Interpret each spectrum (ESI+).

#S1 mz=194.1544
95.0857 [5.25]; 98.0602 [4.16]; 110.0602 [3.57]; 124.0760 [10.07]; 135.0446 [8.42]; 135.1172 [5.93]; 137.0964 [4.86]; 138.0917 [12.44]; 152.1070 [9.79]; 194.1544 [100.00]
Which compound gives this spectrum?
Likely formula C12H19NO ([M+H]+, ion C12H20NO+). tR 254 s.
Possible structures for C12H19NO [M+H]+ (probability): 1,10,10-trimethyl-3-azatricyclo[5.2.1.02,6]decan-4-one, CC1(C)C2CCC1(C)C1NC(=O)CC21 (0.14); not listed (0.86)
Annotated peaks: 95.0857 = C7H11+ loss of C5H9NO; 98.0602 = C5H8NO+ loss of C7H12; 110.0602 = C6H8NO+ loss of C6H12; 124.0760 = C7H10NO+ loss of C5H10; 135.1172 = C10H15+ loss of C2H5NO; 137.0964 = C9H13O+ loss of C3H7N; 138.0917 = C8H12NO+ loss of C4H8; 152.1070 = C9H14NO+ loss of C3H6; 194.1544 = C12H20NO+ precursor

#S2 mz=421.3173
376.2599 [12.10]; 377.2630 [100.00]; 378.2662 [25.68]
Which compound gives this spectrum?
No confident match or formula. tR 294 s.

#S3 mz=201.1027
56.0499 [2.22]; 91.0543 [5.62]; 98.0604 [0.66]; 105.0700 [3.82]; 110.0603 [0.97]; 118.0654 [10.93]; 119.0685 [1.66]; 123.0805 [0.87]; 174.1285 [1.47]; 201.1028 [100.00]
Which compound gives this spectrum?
Likely formula C12H12N2O ([M+H]+, ion C12H13N2O+). tR 228 s.
Possible structures for C12H12N2O [M+H]+ (probability): 4-benzylidene-2-ethyl-1H-imidazol-5-one, CCC1=NC(=Cc2ccccc2)C(=O)N1 (0.38); not listed (0.62)
Annotated peaks: 56.0499 = C3H6N+; 91.0543 = C7H7+; 98.0604 = C5H8NO+; 105.0700 = C8H9+ loss of C4H4N2O; 110.0603 = C6H8NO+ loss of C6H5N; 118.0654 = C8H8N+ loss of C4H5NO; 123.0805 = C8H11O+ loss of C4H2N2; 201.1028 = C12H13N2O+ precursor

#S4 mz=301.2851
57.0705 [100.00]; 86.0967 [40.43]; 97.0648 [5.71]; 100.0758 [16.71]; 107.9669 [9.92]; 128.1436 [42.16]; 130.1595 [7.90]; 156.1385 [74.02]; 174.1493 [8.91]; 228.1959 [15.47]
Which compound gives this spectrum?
Likely formula C17H36N2O2 ([M+H]+, ion C17H37N2O2+). tR 342 s.
Annotated peaks: 57.0705 = C4H9+; 86.0967 = C5H12N+; 97.0648 = C6H9O+; 100.0758 = C5H10NO+; 128.1436 = C8H18N+; 130.1595 = C8H20N+; 156.1385 = C9H18NO+; 174.1493 = C9H20NO2+; 228.1959 = C13H26NO2+ loss of C4H11N

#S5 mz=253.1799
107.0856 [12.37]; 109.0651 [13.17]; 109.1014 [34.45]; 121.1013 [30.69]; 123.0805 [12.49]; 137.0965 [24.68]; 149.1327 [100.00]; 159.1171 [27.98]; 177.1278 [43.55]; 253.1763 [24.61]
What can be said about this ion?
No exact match. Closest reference: 5-(6-Methyl-6-hydroxyheptyl)furan-2(5H)-one, CC(C)(O)CCCCCC1C=CC(=O)O1 ([M+H-H2O]+ 195.1380), shifted by +58.0419 (+C3H6O). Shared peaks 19, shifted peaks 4. Ion formula C15H25O3+. The scaffold is a hypothesis. tR 265 s.
Annotated peaks: 107.0856 = C8H11+; 109.0651 = C7H9O+; 109.1014 = C8H13+; 121.1013 = C9H13+; 137.0965 = C9H13O+; 149.1327 = C11H17+; 159.1171 = C12H15+ loss of C3H10O3; 177.1278 = C12H17O+ loss of C3H8O2

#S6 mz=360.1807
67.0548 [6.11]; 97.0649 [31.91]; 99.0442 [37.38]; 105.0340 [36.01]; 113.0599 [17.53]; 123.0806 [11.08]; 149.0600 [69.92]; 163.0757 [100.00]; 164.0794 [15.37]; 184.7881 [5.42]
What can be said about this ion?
The ion is C20H26NO5+. tR 317 s.
Annotated peaks: 67.0548 = C5H7+; 97.0649 = C6H9O+; 99.0442 = C5H7O2+; 105.0340 = C7H5O+; 113.0599 = C6H9O2+; 123.0806 = C8H11O+; 149.0600 = C9H9O2+; 163.0757 = C10H11O2+

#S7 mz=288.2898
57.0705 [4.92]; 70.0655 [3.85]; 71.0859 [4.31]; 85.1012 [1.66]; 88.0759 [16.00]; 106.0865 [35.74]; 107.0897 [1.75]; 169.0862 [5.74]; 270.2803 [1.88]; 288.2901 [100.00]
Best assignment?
The ion is C17H38NO2+. tR 280 s.
Annotated peaks: 57.0705 = C4H9+; 71.0859 = C5H11+; 85.1012 = C6H13+; 270.2803 = C17H36NO+ loss of H2O; 288.2901 = C17H38NO2+ precursor

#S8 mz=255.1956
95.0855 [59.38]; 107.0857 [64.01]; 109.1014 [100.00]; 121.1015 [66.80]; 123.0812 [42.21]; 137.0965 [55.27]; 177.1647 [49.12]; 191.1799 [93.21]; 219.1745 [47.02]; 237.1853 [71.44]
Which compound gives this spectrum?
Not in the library, but it fragments like 7-methylidene-10-oxo-4-propan-2-ylundec-5-enoic acid (C=C(C=CC(CCC(=O)O)C(C)C)CCC(C)=O) offset by +2.0157 = +H2. 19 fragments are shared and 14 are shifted. That gives C15H26O3 ([M+H]+). The link is tentative. tR 285 s.
Annotated peaks: 95.0855 = C7H11+; 107.0857 = C8H11+; 109.1014 = C8H13+; 121.1015 = C9H13+; 123.0812 = C8H11O+; 137.0965 = C9H13O+; 177.1647 = C13H21+ loss of C2H6O3; 191.1799 = C14H23+ loss of CH2O2 + H2O; 219.1745 = C15H23O+ loss of 2 H2O; 237.1853 = C15H25O2+ loss of H2O

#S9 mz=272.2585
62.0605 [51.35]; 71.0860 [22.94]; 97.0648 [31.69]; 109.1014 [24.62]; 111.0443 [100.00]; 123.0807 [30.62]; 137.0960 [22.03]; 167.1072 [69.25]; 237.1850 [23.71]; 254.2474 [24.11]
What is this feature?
NAE 14:0, C16H33NO2, [M+H]+; N-acylethanolamine by its class-specific fragments. Branching and the place of the chain on the backbone are not determined. tR 312 s.
Annotated peaks: 62.0605 = C2H8NO+; 71.0860 = C5H11+; 97.0648 = C6H9O+; 109.1014 = C8H13+; 123.0807 = C8H11O+; 137.0960 = C9H13O+; 254.2474 = C16H32NO+ loss of H2O

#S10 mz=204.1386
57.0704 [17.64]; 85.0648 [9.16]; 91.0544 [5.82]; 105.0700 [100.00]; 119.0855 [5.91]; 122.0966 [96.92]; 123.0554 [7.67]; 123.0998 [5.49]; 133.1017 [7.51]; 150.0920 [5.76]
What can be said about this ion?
The ion is C13H18NO+. tR 247 s.
Annotated peaks: 57.0704 = C4H9+; 85.0648 = C5H9O+; 91.0544 = C7H7+; 105.0700 = C8H9+ loss of C5H9NO; 119.0855 = C9H11+ loss of C4H7NO; 122.0966 = C8H12N+ loss of C5H6O; 133.1017 = C10H13+ loss of C3H5NO; 150.0920 = C9H12NO+ loss of C4H6

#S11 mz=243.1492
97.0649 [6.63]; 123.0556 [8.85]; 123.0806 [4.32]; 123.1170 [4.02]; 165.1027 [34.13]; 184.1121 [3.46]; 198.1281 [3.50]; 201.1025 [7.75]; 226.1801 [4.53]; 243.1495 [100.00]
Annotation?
Likely formula C15H18N2O ([M+H]+, ion C15H19N2O+). tR 252 s.
Annotated peaks: 97.0649 = C6H9O+; 123.0556 = C6H7N2O+; 123.0806 = C8H11O+; 123.1170 = C9H15+; 165.1027 = C9H13N2O+ loss of C6H6; 184.1121 = C13H14N+ loss of C2H5NO; 198.1281 = C14H16N+ loss of CH3NO; 201.1025 = C12H13N2O+ loss of C3H6; 243.1495 = C15H19N2O+ precursor

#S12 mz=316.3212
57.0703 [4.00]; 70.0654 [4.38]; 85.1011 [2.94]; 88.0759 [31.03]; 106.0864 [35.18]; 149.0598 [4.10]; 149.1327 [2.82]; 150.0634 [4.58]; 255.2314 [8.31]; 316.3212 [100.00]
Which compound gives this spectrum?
The ion is C19H42NO2+. tR 312 s.
Annotated peaks: 57.0703 = C4H9+; 85.1011 = C6H13+; 149.1327 = C11H17+; 316.3212 = C19H42NO2+ precursor

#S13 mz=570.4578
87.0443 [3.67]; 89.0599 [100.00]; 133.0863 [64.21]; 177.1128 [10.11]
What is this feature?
Likely formula C29H60O9 ([M+NH4]+, ion C29H64NO9+). Class: Organooxygen compounds. tR 401 s.
Possible structures for C29H60O9 [M+NH4]+ (probability): CCCCCCCCCCCC(C)OCCOCCOCCOCCOCCOCCOCCOCCO (0.26); CCCCCCCCCCCCCOCCOCCOCCOCCOCCOCCOCCOCCO (0.14); CCCCCCCCCCC(CC)OCCOCCOCCOCCOCCOCCOCCOCCO (in silico) (0.04); CCCCCCC(CCCCCC)OCCOCCOCCOCCOCCOCCOCCOCCO (in silico) (0.03); not listed (0.53)
Annotated peaks: 89.0599 = C4H9O2+; 133.0863 = C6H13O3+; 177.1128 = C8H17O4+

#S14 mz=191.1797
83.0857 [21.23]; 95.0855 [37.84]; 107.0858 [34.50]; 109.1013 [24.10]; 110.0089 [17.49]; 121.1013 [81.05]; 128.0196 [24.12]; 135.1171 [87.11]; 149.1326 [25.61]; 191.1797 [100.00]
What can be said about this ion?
The ion is C14H23+. tR 305 s.
Annotated peaks: 83.0857 = C6H11+; 95.0855 = C7H11+ loss of C7H12; 107.0858 = C8H11+ loss of C6H12; 109.1013 = C8H13+ loss of C6H10; 121.1013 = C9H13+ loss of C5H10; 135.1171 = C10H15+ loss of C4H8; 149.1326 = C11H17+ loss of C3H6; 191.1797 = C14H23+ precursor

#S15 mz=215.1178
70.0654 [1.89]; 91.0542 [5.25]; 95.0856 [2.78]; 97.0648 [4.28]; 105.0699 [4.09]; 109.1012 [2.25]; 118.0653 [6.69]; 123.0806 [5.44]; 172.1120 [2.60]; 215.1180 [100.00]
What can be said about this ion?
Likely formula C13H14N2O ([M+H]+, ion C13H15N2O+). tR 253 s.
Possible structures for C13H14N2O [M+H]+ (probability): 4-benzylidene-2-propan-2-yl-1H-imidazol-5-one, CC(C)C1=NC(=Cc2ccccc2)C(=O)N1 (0.17); 4-benzylidene-2-propyl-1H-imidazol-5-one, CCCC1=NC(=Cc2ccccc2)C(=O)N1 (0.06); not listed (0.77)
Annotated peaks: 70.0654 = C4H8N+; 91.0542 = C7H7+; 95.0856 = C7H11+; 97.0648 = C6H9O+; 105.0699 = C8H9+; 118.0653 = C8H8N+ loss of C5H7NO; 123.0806 = C8H11O+ loss of C5H4N2; 172.1120 = C12H14N+ loss of HNCO; 215.1180 = C13H15N2O+ precursor

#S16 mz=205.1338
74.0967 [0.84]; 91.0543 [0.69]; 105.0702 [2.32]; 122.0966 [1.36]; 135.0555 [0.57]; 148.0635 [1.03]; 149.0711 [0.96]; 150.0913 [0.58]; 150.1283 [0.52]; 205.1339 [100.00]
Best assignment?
Likely formula C12H16N2O ([M+H]+, ion C12H17N2O+). tR 252 s.
Annotated peaks: 74.0967 = C4H12N+; 91.0543 = C7H7+; 105.0702 = C8H9+; 122.0966 = C8H12N+ loss of C4H5NO; 135.0555 = C7H7N2O+ loss of C5H10; 148.0635 = C8H8N2O+•; 149.0711 = C8H9N2O+ loss of C4H8; 150.0913 = C9H12NO+ loss of C3H5N; 150.1283 = C10H16N+ loss of C2HNO; 205.1339 = C12H17N2O+ precursor

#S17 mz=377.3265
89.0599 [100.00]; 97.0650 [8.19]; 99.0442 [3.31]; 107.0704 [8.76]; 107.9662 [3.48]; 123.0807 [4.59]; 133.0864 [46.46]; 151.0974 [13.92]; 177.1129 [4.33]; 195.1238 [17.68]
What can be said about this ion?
Likely formula C21H44O5 ([M+H]+, ion C21H45O5+). tR 406 s.
Possible structures for C21H44O5 [M+H]+ (probability): 2-[2-[2-(2-tridecoxyethoxy)ethoxy]ethoxy]ethanol, CCCCCCCCCCCCCOCCOCCOCCOCCO (0.42); not listed (0.58)
Annotated peaks: 97.0650 = C6H9O+; 107.0704 = C4H11O3+; 123.0807 = C8H11O+; 151.0974 = C6H15O4+; 195.1238 = C8H19O5+

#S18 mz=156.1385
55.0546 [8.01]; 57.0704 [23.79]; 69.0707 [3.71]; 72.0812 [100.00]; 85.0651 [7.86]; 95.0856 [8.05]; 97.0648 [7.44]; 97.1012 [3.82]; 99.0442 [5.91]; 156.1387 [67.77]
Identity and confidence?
Likely formula C9H17NO ([M+H]+, ion C9H18NO+). tR 222 s.
Annotated peaks: 55.0546 = C4H7+; 57.0704 = C4H9+ loss of C5H9NO; 72.0812 = C4H10N+ loss of C5H8O; 85.0651 = C5H9O+ loss of C4H9N; 95.0856 = C7H11+ loss of C2H7NO; 97.0648 = C6H9O+ loss of C3H9N; 156.1387 = C9H18NO+ precursor

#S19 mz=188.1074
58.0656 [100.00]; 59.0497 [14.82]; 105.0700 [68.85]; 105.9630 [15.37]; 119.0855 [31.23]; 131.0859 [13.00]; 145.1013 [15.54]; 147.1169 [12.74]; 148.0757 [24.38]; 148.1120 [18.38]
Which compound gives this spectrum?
The ion is C12H14NO+. tR 239 s.
Annotated peaks: 58.0656 = C3H8N+; 59.0497 = C3H7O+; 105.0700 = C8H9+ loss of C4H5NO; 119.0855 = C9H11+ loss of C3H3NO; 131.0859 = C10H11+ loss of C2H3NO; 145.1013 = C11H13+ loss of HNCO; 148.0757 = C9H10NO+ loss of C3H4

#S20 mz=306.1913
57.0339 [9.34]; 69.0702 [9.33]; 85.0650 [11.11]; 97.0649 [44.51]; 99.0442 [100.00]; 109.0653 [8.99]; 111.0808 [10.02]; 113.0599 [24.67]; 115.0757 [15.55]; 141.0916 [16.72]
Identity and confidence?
No confident match or formula. tR 258 s.

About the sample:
Source: Homo sapiens
MS platform: Q Exactive
Study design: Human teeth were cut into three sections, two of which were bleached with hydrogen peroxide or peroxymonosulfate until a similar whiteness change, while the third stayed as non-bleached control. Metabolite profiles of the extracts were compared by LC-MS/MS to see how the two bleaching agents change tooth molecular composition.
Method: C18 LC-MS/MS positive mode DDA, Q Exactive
Treatment: hydrogen peroxide bleaching
Material: tooth crown (enamel and dentin)
Study: phase 3 300 human teeth samples
